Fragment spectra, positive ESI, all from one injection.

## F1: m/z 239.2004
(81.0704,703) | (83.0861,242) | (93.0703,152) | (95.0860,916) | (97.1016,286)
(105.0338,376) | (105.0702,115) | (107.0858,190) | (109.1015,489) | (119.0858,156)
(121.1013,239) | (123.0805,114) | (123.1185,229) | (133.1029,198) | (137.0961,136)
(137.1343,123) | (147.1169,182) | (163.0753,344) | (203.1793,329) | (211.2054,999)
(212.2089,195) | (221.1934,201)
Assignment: The ion is C15H27O2+. Estimated probability 1.00. Observed at 4.6 min.
Peaks: 81.0704 = C6H9+ | 83.0861 = C6H11+ | 93.0703 = C7H9+ | 95.0860 = C7H11+ | 97.1016 = C7H13+ | 105.0702 = C8H9+ | 107.0858 = C8H11+ | 109.1015 = C8H13+ | 119.0858 = C9H11+ | 137.0961 = C9H13O+ | 203.1793 = C15H23+ (loss of 2 H2O) | 211.2054 = C14H27O+ (loss of CO)

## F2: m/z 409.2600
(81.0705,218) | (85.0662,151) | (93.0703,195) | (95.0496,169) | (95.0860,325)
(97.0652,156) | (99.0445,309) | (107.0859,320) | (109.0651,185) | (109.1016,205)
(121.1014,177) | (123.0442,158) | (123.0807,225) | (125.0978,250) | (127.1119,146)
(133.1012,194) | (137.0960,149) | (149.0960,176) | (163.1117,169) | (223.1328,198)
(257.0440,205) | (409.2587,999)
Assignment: Level 4: C23H36O6 | [M+H]+. Observed at 4.6 min.
Peaks: 81.0705 = C6H9+ | 93.0703 = C7H9+ | 95.0496 = C6H7O+ | 95.0860 = C7H11+ | 97.0652 = C6H9O+ | 99.0445 = C5H7O2+ | 107.0859 = C8H11+ | 109.0651 = C7H9O+ | 109.1016 = C8H13+ | 123.0442 = C7H7O2+ | 127.1119 = C8H15O+ | 137.0960 = C9H13O+ | 163.1117 = C11H15O+ | 223.1328 = C13H19O3+ | 409.2587 = C23H37O6+ (precursor)

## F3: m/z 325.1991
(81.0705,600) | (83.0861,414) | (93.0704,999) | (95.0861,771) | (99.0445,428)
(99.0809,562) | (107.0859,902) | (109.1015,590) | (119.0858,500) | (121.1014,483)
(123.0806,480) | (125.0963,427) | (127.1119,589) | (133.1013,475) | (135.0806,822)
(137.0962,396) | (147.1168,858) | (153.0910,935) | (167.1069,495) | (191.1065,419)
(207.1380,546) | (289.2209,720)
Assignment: Likely formula C18H28O5 ([M+H]+, ion C18H29O5+). Estimated probability 0.83. Observed at 4.6 min.
Peaks: 81.0705 = C6H9+ | 83.0861 = C6H11+ | 93.0704 = C7H9+ | 95.0861 = C7H11+ | 99.0445 = C5H7O2+ | 99.0809 = C6H11O+ | 107.0859 = C8H11+ | 109.1015 = C8H13+ | 119.0858 = C9H11+ | 127.1119 = C8H15O+ | 137.0962 = C9H13O+ | 147.1168 = C11H15+ | 167.1069 = C10H15O2+ | 191.1065 = C12H15O2+ | 207.1380 = C13H19O2+

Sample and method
Organism listed for the study: Bike
Instrument: Q Exactive
Preparation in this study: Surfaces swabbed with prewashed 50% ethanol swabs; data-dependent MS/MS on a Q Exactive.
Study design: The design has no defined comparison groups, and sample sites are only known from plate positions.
Run details: extract: 50% ethanol swab; setting: bike and helmet surfaces; material: swab of bike, helmet or lock surface
Study: Wide MS Course Human Habitat Group 1
MassIVE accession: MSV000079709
